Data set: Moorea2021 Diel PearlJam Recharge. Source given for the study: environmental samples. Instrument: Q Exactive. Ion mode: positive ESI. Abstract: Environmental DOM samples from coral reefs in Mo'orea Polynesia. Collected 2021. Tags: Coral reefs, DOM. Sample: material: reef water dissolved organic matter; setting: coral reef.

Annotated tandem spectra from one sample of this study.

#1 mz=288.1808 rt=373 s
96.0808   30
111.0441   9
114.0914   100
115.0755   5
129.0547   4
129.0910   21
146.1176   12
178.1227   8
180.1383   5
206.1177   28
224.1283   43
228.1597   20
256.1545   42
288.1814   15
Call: Likely formula C14H25NO5 ([M+H]+, ion C14H26NO5+). Likely class: Fatty Acyls. Confidence 1.00.
Chance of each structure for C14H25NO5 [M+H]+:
  COC(=O)CCCCCNC(=O)CCCCCC(=O)O (in silico): 10%
  COC(=O)CCCCCNC(=O)CCCCC(=O)OC (in silico): 5%
  none of these: 85%
Peak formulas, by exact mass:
  96.0808 = C6H10N+ loss of C8H16O5
  111.0441 = C6H7O2+ loss of C8H19NO3
  114.0914 = C6H12NO+ loss of C8H14O4
  115.0755 = C6H11O2+ loss of C8H15NO3
  129.0910 = C7H13O2+ loss of C7H13NO3
  146.1176 = C7H16NO2+ loss of C7H10O3
  178.1227 = C11H16NO+ loss of C3H10O4
  180.1383 = C11H18NO+ loss of C3H8O4
  206.1177 = C12H16NO2+ loss of C2H10O3
  224.1283 = C12H18NO3+ loss of C2H8O2
  228.1597 = C12H22NO3+ loss of C2H4O2
  256.1545 = C13H22NO4+ loss of CH4O
  288.1814 = C14H26NO5+ precursor

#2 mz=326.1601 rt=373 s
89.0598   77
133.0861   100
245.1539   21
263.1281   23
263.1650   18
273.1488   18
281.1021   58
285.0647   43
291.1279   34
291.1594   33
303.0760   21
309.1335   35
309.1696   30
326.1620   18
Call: Likely formula C16H20O6 ([M+NH4]+, ion C16H24NO6+). Confidence 0.96.
Peak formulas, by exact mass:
  89.0598 = C4H9O2+
  133.0861 = C6H13O3+ loss of C10H11NO3
  263.1281 = C15H19O4+ loss of CH5NO2
  281.1021 = C14H17O6+ loss of C2H7N
  309.1335 = C16H21O6+ loss of NH3
  326.1620 = C16H24NO6+ precursor

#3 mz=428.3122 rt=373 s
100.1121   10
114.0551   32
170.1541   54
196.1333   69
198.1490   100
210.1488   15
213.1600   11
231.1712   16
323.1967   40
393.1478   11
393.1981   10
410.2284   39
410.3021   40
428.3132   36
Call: Likely formula C22H41N3O5 ([M+H]+, ion C22H42N3O5+). Confidence 0.90.
Peak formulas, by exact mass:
  100.1121 = C6H14N+
  114.0551 = C5H8NO2+
  170.1541 = C10H20NO+
  196.1333 = C11H18NO2+
  198.1490 = C11H20NO2+
  210.1488 = C12H20NO2+
  213.1600 = C11H21N2O2+
  231.1712 = C11H23N2O3+ loss of C11H19NO2
  410.3021 = C22H40N3O4+ loss of H2O
  428.3132 = C22H42N3O5+ precursor

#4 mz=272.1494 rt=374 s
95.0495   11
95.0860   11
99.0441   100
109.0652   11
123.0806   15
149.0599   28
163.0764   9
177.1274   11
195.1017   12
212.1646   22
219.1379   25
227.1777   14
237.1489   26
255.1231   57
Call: Composition C13H22NO5+; not identified further. Confidence 1.00.
Peak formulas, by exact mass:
  95.0495 = C6H7O+ loss of C7H15NO4
  95.0860 = C7H11+ loss of C6H11NO5
  99.0441 = C5H7O2+ loss of C8H15NO3
  109.0652 = C7H9O+ loss of C6H13NO4
  123.0806 = C8H11O+ loss of C5H11NO4
  149.0599 = C9H9O2+ loss of C4H13NO3
  163.0764 = C10H11O2+ loss of C3H11NO3
  177.1274 = C12H17O+ loss of CH5NO4
  195.1017 = C11H15O3+ loss of C2H7NO2
  255.1231 = C13H19O5+ loss of NH3

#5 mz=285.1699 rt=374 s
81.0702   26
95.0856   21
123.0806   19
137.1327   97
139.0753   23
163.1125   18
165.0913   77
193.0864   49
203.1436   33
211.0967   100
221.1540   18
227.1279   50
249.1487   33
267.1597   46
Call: Composition C15H25O5+; not identified further. Confidence 1.00.
Peak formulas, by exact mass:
  81.0702 = C6H9+
  95.0856 = C7H11+ loss of C8H14O5
  123.0806 = C8H11O+ loss of C7H14O4
  137.1327 = C10H17+ loss of C5H8O5
  139.0753 = C8H11O2+ loss of C7H14O3
  163.1125 = C11H15O+ loss of C4H10O4
  165.0913 = C10H13O2+ loss of C5H12O3
  203.1436 = C14H19O+ loss of CH6O4
  211.0967 = C11H15O4+ loss of C4H10O
  221.1540 = C14H21O2+ loss of CH2O2 + H2O
  227.1279 = C12H19O4+ loss of C3H6O
  249.1487 = C15H21O3+ loss of 2 H2O
  267.1597 = C15H23O4+ loss of H2O

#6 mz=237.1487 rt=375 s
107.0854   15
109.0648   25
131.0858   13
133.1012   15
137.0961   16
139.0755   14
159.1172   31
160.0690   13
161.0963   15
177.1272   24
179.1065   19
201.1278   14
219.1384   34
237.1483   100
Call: Level 3: related to the [M+H-2H2O]+ ion of Dihydroartemisinin, CC1CCC2C(C)C(O)OC3OC4(C)CCC1C32OO4, with -C (-12.0000 Da). 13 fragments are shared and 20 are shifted. That gives C14H21O3+. The scaffold is a hypothesis.
Peak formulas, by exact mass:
  107.0854 = C8H11+ loss of C6H10O3
  109.0648 = C7H9O+ loss of C7H12O2
  131.0858 = C10H11+ loss of C4H10O3
  133.1012 = C10H13+ loss of C4H8O3
  137.0961 = C9H13O+ loss of C5H8O2
  139.0755 = C8H11O2+ loss of C6H10O
  159.1172 = C12H15+ loss of C2H6O3
  161.0963 = C11H13O+ loss of C3H8O2
  177.1272 = C12H17O+ loss of C2H4O2
  179.1065 = C11H15O2+ loss of C3H6O
  201.1278 = C14H17O+ loss of 2 H2O
  219.1384 = C14H19O2+ loss of H2O
  237.1483 = C14H21O3+ precursor

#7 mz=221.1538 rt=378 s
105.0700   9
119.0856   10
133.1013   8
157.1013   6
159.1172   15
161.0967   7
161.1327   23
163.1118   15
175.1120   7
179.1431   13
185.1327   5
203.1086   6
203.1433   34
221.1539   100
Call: Composition C14H21O2+; not identified further. Confidence 0.99.
Peak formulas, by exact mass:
  105.0700 = C8H9+ loss of C6H12O2
  119.0856 = C9H11+ loss of C5H10O2
  133.1013 = C10H13+ loss of C4H8O2
  157.1013 = C12H13+ loss of C2H8O2
  159.1172 = C12H15+ loss of C2H6O2
  161.0967 = C11H13O+ loss of C3H8O
  161.1327 = C12H17+ loss of C2H4O2
  163.1118 = C11H15O+ loss of C3H6O
  175.1120 = C12H15O+ loss of C2H6O
  179.1431 = C12H19O+ loss of C2H2O
  185.1327 = C14H17+ loss of 2 H2O
  203.1433 = C14H19O+ loss of H2O
  221.1539 = C14H21O2+ precursor

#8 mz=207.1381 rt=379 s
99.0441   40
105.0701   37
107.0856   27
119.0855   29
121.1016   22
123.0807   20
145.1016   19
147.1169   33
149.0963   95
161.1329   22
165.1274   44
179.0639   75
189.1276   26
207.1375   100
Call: Composition C13H19O2+; not identified further. Confidence 1.00.
Peak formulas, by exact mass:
  99.0441 = C5H7O2+ loss of C8H12
  105.0701 = C8H9+ loss of C5H10O2
  107.0856 = C8H11+ loss of C5H8O2
  119.0855 = C9H11+ loss of C4H8O2
  121.1016 = C9H13+ loss of C4H6O2
  123.0807 = C8H11O+ loss of C5H8O
  145.1016 = C11H13+ loss of C2H6O2
  147.1169 = C11H15+ loss of C2H4O2
  149.0963 = C10H13O+ loss of C3H6O
  161.1329 = C12H17+ loss of CH2O2
  165.1274 = C11H17O+ loss of C2H2O
  189.1276 = C13H17O+ loss of H2O
  207.1375 = C13H19O2+ precursor

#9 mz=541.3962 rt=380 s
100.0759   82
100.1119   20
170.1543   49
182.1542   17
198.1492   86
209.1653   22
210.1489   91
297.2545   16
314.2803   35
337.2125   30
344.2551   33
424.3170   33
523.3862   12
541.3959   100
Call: Likely formula C28H52N4O6 ([M+H]+, ion C28H53N4O6+). Confidence 0.99.
Peak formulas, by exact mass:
  100.0759 = C5H10NO+
  100.1119 = C6H14N+
  170.1543 = C10H20NO+
  182.1542 = C11H20NO+
  198.1492 = C11H20NO2+
  209.1653 = C12H21N2O+
  210.1489 = C12H20NO2+
  297.2545 = C17H33N2O2+
  314.2803 = C17H36N3O2+
  337.2125 = C18H29N2O4+
  344.2551 = C17H34N3O4+ loss of C11H19NO2
  424.3170 = C23H42N3O4+ loss of C5H11NO2
  523.3862 = C28H51N4O5+ loss of H2O
  541.3959 = C28H53N4O6+ precursor

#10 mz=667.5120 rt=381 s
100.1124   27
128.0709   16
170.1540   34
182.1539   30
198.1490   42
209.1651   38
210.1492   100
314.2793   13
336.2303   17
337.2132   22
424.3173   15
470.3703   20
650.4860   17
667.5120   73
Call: Likely formula C35H66N6O6 ([M+H]+, ion C35H67N6O6+). Confidence 0.95.
Peak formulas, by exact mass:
  100.1124 = C6H14N+
  128.0709 = C6H10NO2+
  170.1540 = C10H20NO+
  182.1539 = C11H20NO+
  198.1490 = C11H20NO2+
  209.1651 = C12H21N2O+
  210.1492 = C12H20NO2+
  424.3173 = C23H42N3O4+
  470.3703 = C24H48N5O4+ loss of C11H19NO2
  650.4860 = C35H64N5O6+ loss of NH3
  667.5120 = C35H67N6O6+ precursor

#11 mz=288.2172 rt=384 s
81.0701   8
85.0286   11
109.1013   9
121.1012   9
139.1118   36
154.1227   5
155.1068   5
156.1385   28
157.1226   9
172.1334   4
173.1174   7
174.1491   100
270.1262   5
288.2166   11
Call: Composition C15H30NO4+; not identified further. Confidence 0.99.
Peak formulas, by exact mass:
  81.0701 = C6H9+
  85.0286 = C4H5O2+
  109.1013 = C8H13+ loss of C7H17NO4
  121.1012 = C9H13+ loss of C6H17NO4
  139.1118 = C9H15O+ loss of C6H15NO3
  154.1227 = C9H16NO+ loss of C6H14O3
  155.1068 = C9H15O2+ loss of C6H15NO2
  156.1385 = C9H18NO+ loss of C6H12O3
  157.1226 = C9H17O2+ loss of C6H13NO2
  172.1334 = C9H18NO2+ loss of C6H12O2
  173.1174 = C9H17O3+ loss of C6H13NO
  174.1491 = C9H20NO2+ loss of C6H10O2
  288.2166 = C15H30NO4+ precursor

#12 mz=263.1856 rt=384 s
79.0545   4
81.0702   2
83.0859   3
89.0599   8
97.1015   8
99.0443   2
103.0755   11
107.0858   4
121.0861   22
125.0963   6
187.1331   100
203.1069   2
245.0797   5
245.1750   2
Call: Likely formula C13H26O5 ([M+H]+, ion C13H27O5+). Likely class: Fatty Acyls. Confidence 0.99.
Chance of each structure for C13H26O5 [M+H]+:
  COCCOCCOC(=O)CCCCCCCO (in silico): 17%
  none of these: 83%
Peak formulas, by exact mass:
  89.0599 = C4H9O2+ loss of C9H18O3
  97.1015 = C7H13+ loss of C6H14O5
  103.0755 = C5H11O2+ loss of C8H16O3
  107.0858 = C8H11+ loss of C5H16O5
  121.0861 = C5H13O3+ loss of C8H14O2
  125.0963 = C8H13O+ loss of C5H14O4
  187.1331 = C10H19O3+ loss of C3H8O2

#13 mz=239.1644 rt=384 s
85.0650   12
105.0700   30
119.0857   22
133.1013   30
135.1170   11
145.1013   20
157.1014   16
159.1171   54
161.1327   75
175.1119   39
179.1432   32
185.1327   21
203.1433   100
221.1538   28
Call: Likely formula C14H22O3 ([M+H]+, ion C14H23O3+). Confidence 0.73.
Peak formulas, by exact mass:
  85.0650 = C5H9O+ loss of C9H14O2
  105.0700 = C8H9+ loss of C6H14O3
  119.0857 = C9H11+ loss of C5H12O3
  133.1013 = C10H13+ loss of C4H10O3
  135.1170 = C10H15+ loss of C4H8O3
  145.1013 = C11H13+ loss of C3H10O3
  157.1014 = C12H13+ loss of C2H10O3
  159.1171 = C12H15+ loss of C2H8O3
  161.1327 = C12H17+ loss of C2H6O3
  175.1119 = C12H15O+ loss of C2H8O2
  179.1432 = C12H19O+ loss of C2H4O2
  185.1327 = C14H17+ loss of 3 H2O
  203.1433 = C14H19O+ loss of 2 H2O
  221.1538 = C14H21O2+ loss of H2O

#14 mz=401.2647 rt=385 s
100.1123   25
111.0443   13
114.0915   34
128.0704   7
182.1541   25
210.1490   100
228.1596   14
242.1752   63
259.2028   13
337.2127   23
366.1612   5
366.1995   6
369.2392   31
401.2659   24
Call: Likely formula C20H36N2O6 ([M+H]+, ion C20H37N2O6+). Confidence 0.97.
Chance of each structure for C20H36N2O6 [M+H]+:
  COC(=O)CCCCC(=O)NCCCCCCNC(=O)CCCCC(=O)OC: 24%
  O=C(O)CCCCCC(=O)NCCCCCCNC(=O)CCCCCC(=O)O: 3%
  none of these: 73%
Peak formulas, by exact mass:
  100.1123 = C6H14N+
  111.0443 = C6H7O2+
  114.0915 = C6H12NO+
  128.0704 = C6H10NO2+
  182.1541 = C11H20NO+
  210.1490 = C12H20NO2+ loss of C8H17NO4
  228.1596 = C12H22NO3+ loss of C8H15NO3
  242.1752 = C13H24NO3+ loss of C7H13NO3
  259.2028 = C13H27N2O3+ loss of C7H10O3
  337.2127 = C18H29N2O4+ loss of C2H8O2
  369.2392 = C19H33N2O5+ loss of CH4O
  401.2659 = C20H37N2O6+ precursor

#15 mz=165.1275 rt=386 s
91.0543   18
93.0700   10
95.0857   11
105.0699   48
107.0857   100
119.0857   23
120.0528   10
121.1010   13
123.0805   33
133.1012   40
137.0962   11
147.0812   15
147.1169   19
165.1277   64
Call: Composition C11H17O+; not identified further. Confidence 1.00.
Peak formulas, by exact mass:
  91.0543 = C7H7+ loss of C4H10O
  93.0700 = C7H9+ loss of C4H8O
  95.0857 = C7H11+ loss of C4H6O
  105.0699 = C8H9+ loss of C3H8O
  107.0857 = C8H11+ loss of C3H6O
  119.0857 = C9H11+ loss of C2H6O
  121.1010 = C9H13+ loss of C2H4O
  123.0805 = C8H11O+ loss of C3H6
  133.1012 = C10H13+ loss of CH4O
  137.0962 = C9H13O+ loss of C2H4
  147.1169 = C11H15+ loss of H2O
  165.1277 = C11H17O+ precursor

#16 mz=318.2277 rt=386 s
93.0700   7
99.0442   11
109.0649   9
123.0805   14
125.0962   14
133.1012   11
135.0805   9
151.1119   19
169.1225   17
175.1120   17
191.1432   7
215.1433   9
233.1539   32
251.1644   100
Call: Likely formula C16H28O5 ([M+NH4]+, ion C16H32NO5+). Confidence 0.91.
Peak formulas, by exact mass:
  93.0700 = C7H9+
  99.0442 = C5H7O2+
  109.0649 = C7H9O+
  123.0805 = C8H11O+ loss of C8H21NO4
  125.0962 = C8H13O+ loss of C8H19NO4
  133.1012 = C10H13+ loss of C6H19NO5
  135.0805 = C9H11O+ loss of C7H21NO4
  151.1119 = C10H15O+ loss of C6H17NO4
  169.1225 = C10H17O2+ loss of C6H15NO3
  191.1432 = C13H19O+ loss of C3H13NO4
  215.1433 = C15H19O+ loss of CH13NO4
  233.1539 = C15H21O2+ loss of CH11NO3
  251.1644 = C15H23O3+ loss of CH9NO2

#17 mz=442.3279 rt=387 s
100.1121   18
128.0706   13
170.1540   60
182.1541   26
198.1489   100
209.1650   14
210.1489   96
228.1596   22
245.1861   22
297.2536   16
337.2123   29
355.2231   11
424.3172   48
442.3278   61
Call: Likely formula C23H43N3O5 ([M+H]+, ion C23H44N3O5+). Confidence 0.98.
Peak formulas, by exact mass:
  100.1121 = C6H14N+
  128.0706 = C6H10NO2+
  170.1540 = C10H20NO+
  182.1541 = C11H20NO+
  198.1489 = C11H20NO2+
  209.1650 = C12H21N2O+
  210.1489 = C12H20NO2+
  228.1596 = C12H22NO3+
  245.1861 = C12H25N2O3+ loss of C11H19NO2
  297.2536 = C17H33N2O2+ loss of C6H11NO3
  355.2231 = C18H31N2O5+ loss of C5H13N
  424.3172 = C23H42N3O4+ loss of H2O
  442.3278 = C23H44N3O5+ precursor

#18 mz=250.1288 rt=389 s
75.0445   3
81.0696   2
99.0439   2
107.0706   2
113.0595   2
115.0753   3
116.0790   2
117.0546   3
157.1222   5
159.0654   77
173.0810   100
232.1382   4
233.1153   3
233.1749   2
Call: Likely formula C10H16O6 ([M+NH4]+, ion C10H20NO6+). Confidence 0.99.
Chance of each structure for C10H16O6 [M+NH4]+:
  1,3-diacetyloxypropan-2-yl propanoate, CCC(=O)OC(COC(C)=O)COC(C)=O: 8%
  Glycerol 1-propanoate diacetate, CCC(=O)OCC(COC(C)=O)OC(C)=O: 7%
  none of these: 85%
Peak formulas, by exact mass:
  157.1222 = C9H17O2+ loss of CH3NO4
  159.0654 = C7H11O4+ loss of C3H9NO2
  173.0810 = C8H13O4+ loss of C2H7NO2

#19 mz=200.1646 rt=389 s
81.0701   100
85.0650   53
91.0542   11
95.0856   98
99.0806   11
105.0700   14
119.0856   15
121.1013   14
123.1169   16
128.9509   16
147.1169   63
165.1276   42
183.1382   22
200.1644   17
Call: Composition C11H22NO2+; not identified further. Confidence 0.96.
Peak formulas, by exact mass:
  81.0701 = C6H9+ loss of C5H13NO2
  85.0650 = C5H9O+ loss of C6H13NO
  91.0542 = C7H7+ loss of C4H15NO2
  95.0856 = C7H11+ loss of C4H11NO2
  99.0806 = C6H11O+ loss of C5H11NO
  105.0700 = C8H9+ loss of C3H13NO2
  119.0856 = C9H11+ loss of C2H11NO2
  121.1013 = C9H13+ loss of C2H9NO2
  123.1169 = C9H15+ loss of C2H7NO2
  147.1169 = C11H15+ loss of 2 H2O + NH3
  165.1276 = C11H17O+ loss of H2O + NH3
  183.1382 = C11H19O2+ loss of NH3
  200.1644 = C11H22NO2+ precursor

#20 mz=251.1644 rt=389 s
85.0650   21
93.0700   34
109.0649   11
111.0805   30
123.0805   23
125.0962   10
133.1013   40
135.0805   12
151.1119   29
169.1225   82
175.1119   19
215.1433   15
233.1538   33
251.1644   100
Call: Composition C15H23O3+; not identified further. Confidence 1.00.
Peak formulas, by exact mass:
  85.0650 = C5H9O+ loss of C10H14O2
  93.0700 = C7H9+ loss of C8H14O3
  109.0649 = C7H9O+ loss of C8H14O2
  111.0805 = C7H11O+ loss of C8H12O2
  123.0805 = C8H11O+ loss of C7H12O2
  125.0962 = C8H13O+ loss of C7H10O2
  133.1013 = C10H13+ loss of C5H10O3
  135.0805 = C9H11O+ loss of C6H12O2
  151.1119 = C10H15O+ loss of C5H8O2
  169.1225 = C10H17O2+ loss of C5H6O
  175.1119 = C12H15O+ loss of C3H8O2
  215.1433 = C15H19O+ loss of 2 H2O
  233.1538 = C15H21O2+ loss of H2O
  251.1644 = C15H23O3+ precursor

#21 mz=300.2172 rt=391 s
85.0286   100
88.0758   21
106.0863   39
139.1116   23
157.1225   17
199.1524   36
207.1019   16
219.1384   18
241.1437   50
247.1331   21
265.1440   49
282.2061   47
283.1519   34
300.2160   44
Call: Composition C16H30NO4+; not identified further. Confidence 0.91.
Peak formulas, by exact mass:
  85.0286 = C4H5O2+
  88.0758 = C4H10NO+
  106.0863 = C4H12NO2+ loss of C12H18O2
  139.1116 = C9H15O+ loss of C7H15NO3
  157.1225 = C9H17O2+ loss of C7H13NO2
  219.1384 = C14H19O2+ loss of C2H11NO2
  241.1437 = C13H21O4+ loss of C3H9N
  282.2061 = C16H28NO3+ loss of H2O
  300.2160 = C16H30NO4+ precursor

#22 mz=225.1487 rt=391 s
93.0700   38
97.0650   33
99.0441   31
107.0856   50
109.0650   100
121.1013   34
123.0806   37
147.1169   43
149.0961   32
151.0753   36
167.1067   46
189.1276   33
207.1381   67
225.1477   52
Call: Likely formula C13H20O3 ([M+H]+, ion C13H21O3+). Confidence 0.90.
Peak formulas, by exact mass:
  93.0700 = C7H9+ loss of C6H12O3
  97.0650 = C6H9O+ loss of C7H12O2
  99.0441 = C5H7O2+ loss of C8H14O
  107.0856 = C8H11+ loss of C5H10O3
  109.0650 = C7H9O+ loss of C6H12O2
  121.1013 = C9H13+ loss of C4H8O3
  123.0806 = C8H11O+ loss of C5H10O2
  147.1169 = C11H15+ loss of C2H6O3
  149.0961 = C10H13O+ loss of C3H8O2
  151.0753 = C9H11O2+ loss of C4H10O
  167.1067 = C10H15O2+ loss of C3H6O
  189.1276 = C13H17O+ loss of 2 H2O
  207.1381 = C13H19O2+ loss of H2O
  225.1477 = C13H21O3+ precursor

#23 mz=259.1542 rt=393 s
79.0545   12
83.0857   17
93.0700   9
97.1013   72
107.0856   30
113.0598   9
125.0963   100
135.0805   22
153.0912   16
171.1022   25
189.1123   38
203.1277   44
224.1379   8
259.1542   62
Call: Composition C13H23O5+; not identified further. May be an in-source fragment. Confidence 1.00.
Peak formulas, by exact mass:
  79.0545 = C6H7+ loss of C7H16O5
  83.0857 = C6H11+ loss of C7H12O5
  93.0700 = C7H9+ loss of C6H14O5
  97.1013 = C7H13+ loss of C6H10O5
  107.0856 = C8H11+ loss of C5H12O5
  113.0598 = C6H9O2+ loss of C7H14O3
  125.0963 = C8H13O+ loss of C5H10O4
  135.0805 = C9H11O+ loss of C4H12O4
  153.0912 = C9H13O2+ loss of C4H10O3
  171.1022 = C9H15O3+ loss of C4H8O2
  189.1123 = C9H17O4+ loss of C4H6O
  203.1277 = C10H19O4+ loss of C3H4O
  259.1542 = C13H23O5+ precursor

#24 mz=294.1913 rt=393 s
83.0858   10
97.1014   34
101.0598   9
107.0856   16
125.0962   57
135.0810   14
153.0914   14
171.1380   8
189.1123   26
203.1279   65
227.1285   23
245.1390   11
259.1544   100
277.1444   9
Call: Likely formula C13H24O6 ([M+NH4]+, ion C13H28NO6+). Confidence 0.97.
Chance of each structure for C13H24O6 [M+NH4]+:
  9-O-(2,3-dihydroxypropyl) 1-O-methyl nonanedioate, COC(=O)CCCCCCCC(=O)OCC(O)CO (in silico): 9%
  COC(=O)CCCCCCCC(=O)OC(CO)CO (in silico): 3%
  none of these: 88%
Peak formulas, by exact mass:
  83.0858 = C6H11+
  97.1014 = C7H13+ loss of C6H15NO6
  101.0598 = C5H9O2+ loss of C8H19NO4
  107.0856 = C8H11+ loss of C5H17NO6
  125.0962 = C8H13O+ loss of C5H15NO5
  135.0810 = C9H11O+ loss of C4H17NO5
  153.0914 = C9H13O2+ loss of C4H15NO4
  171.1380 = C10H19O2+ loss of C3H9NO4
  189.1123 = C9H17O4+ loss of C4H11NO2
  203.1279 = C10H19O4+ loss of C3H9NO2
  227.1285 = C12H19O4+ loss of CH9NO2
  245.1390 = C12H21O5+ loss of CH7NO
  259.1544 = C13H23O5+ loss of H2O + NH3

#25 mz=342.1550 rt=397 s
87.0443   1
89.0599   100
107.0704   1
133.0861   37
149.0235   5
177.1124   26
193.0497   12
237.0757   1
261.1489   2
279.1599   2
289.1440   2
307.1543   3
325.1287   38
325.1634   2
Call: Likely formula C16H20O7 ([M+NH4]+, ion C16H24NO7+). Likely class: Benzene and substituted derivatives. Confidence 0.97.
Chance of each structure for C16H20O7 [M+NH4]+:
  O=C1OCCOCCOCCOCCOC(=O)c2cccc1c2: 25%
  O=C1OCCOCCOCCOCCOC(=O)c2ccccc21: 24%
  none of these: 51%
Peak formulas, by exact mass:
  89.0599 = C4H9O2+
  133.0861 = C6H13O3+
  149.0235 = C8H5O3+ loss of C8H19NO4
  177.1124 = C8H17O4+ loss of C8H7NO3
  193.0497 = C10H9O4+ loss of C6H15NO3
  325.1287 = C16H21O7+ loss of NH3

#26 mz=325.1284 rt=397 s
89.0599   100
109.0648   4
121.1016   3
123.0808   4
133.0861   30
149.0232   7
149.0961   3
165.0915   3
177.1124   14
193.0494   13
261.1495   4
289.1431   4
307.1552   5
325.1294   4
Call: Composition C16H21O7+; not identified further. Likely class: Benzene and substituted derivatives. Confidence 0.96.
Chance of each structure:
  O=C(O)c1ccccc1C(=O)OCCOCCOCCOCCO as [M+H-H2O]+: 30%
  O=C1OCCOCCOCCOCCOC(=O)c2cccc1c2 as [M+H]+: 14%
  O=C1OCCOCCOCCOCCOC(=O)c2ccccc21 as [M+H]+: 5%
  none of these: 51%
Peak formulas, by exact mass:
  89.0599 = C4H9O2+
  109.0648 = C7H9O+
  123.0808 = C8H11O+
  133.0861 = C6H13O3+ loss of C10H8O4
  149.0232 = C8H5O3+ loss of C8H16O4
  177.1124 = C8H17O4+ loss of C8H4O3
  193.0494 = C10H9O4+ loss of C6H12O3
  325.1294 = C16H21O7+ precursor

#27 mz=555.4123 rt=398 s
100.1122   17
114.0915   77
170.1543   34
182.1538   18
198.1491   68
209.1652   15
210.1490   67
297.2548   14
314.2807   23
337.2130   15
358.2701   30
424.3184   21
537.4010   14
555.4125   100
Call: Likely formula C29H54N4O6 ([M+H]+, ion C29H55N4O6+). Likely class: Fatty Acyls. Confidence 0.99.
Peak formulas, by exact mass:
  100.1122 = C6H14N+
  114.0915 = C6H12NO+
  170.1543 = C10H20NO+
  182.1538 = C11H20NO+
  198.1491 = C11H20NO2+
  209.1652 = C12H21N2O+
  210.1490 = C12H20NO2+
  297.2548 = C17H33N2O2+
  314.2807 = C17H36N3O2+
  337.2130 = C18H29N2O4+
  358.2701 = C18H36N3O4+ loss of C11H19NO2
  424.3184 = C23H42N3O4+ loss of C6H13NO2
  537.4010 = C29H53N4O5+ loss of H2O
  555.4125 = C29H55N4O6+ precursor

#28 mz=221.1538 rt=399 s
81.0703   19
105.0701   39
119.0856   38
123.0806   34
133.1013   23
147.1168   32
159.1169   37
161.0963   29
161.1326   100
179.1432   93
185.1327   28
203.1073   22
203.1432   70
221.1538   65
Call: Composition C14H21O2+; not identified further. Confidence 0.99.
Peak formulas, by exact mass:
  81.0703 = C6H9+ loss of C8H12O2
  105.0701 = C8H9+ loss of C6H12O2
  119.0856 = C9H11+ loss of C5H10O2
  123.0806 = C8H11O+ loss of C6H10O
  133.1013 = C10H13+ loss of C4H8O2
  147.1168 = C11H15+ loss of C3H6O2
  159.1169 = C12H15+ loss of C2H6O2
  161.0963 = C11H13O+ loss of C3H8O
  161.1326 = C12H17+ loss of C2H4O2
  179.1432 = C12H19O+ loss of C2H2O
  185.1327 = C14H17+ loss of 2 H2O
  203.1432 = C14H19O+ loss of H2O
  221.1538 = C14H21O2+ precursor

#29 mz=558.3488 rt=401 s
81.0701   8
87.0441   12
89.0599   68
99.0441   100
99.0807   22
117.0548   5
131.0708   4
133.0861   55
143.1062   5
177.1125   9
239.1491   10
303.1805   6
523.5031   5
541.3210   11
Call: Likely formula C25H48O12 ([M+NH4]+, ion C25H52NO12+). Confidence 0.98.
Peak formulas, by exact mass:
  81.0701 = C6H9+
  87.0441 = C4H7O2+
  89.0599 = C4H9O2+
  99.0441 = C5H7O2+
  99.0807 = C6H11O+
  117.0548 = C5H9O3+
  133.0861 = C6H13O3+
  143.1062 = C8H15O2+
  177.1125 = C8H17O4+
  239.1491 = C10H23O6+
  303.1805 = C15H27O6+
  541.3210 = C25H49O12+ loss of NH3

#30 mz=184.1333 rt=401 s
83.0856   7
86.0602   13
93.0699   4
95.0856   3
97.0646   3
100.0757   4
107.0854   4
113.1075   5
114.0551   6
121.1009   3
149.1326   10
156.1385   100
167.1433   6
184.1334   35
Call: Composition C10H18NO2+; not identified further. Confidence 1.00.
Peak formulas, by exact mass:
  83.0856 = C6H11+ loss of C4H7NO2
  86.0602 = C4H8NO+ loss of C6H10O
  114.0551 = C5H8NO2+ loss of C5H10
  156.1385 = C9H18NO+ loss of CO
  184.1334 = C10H18NO2+ precursor
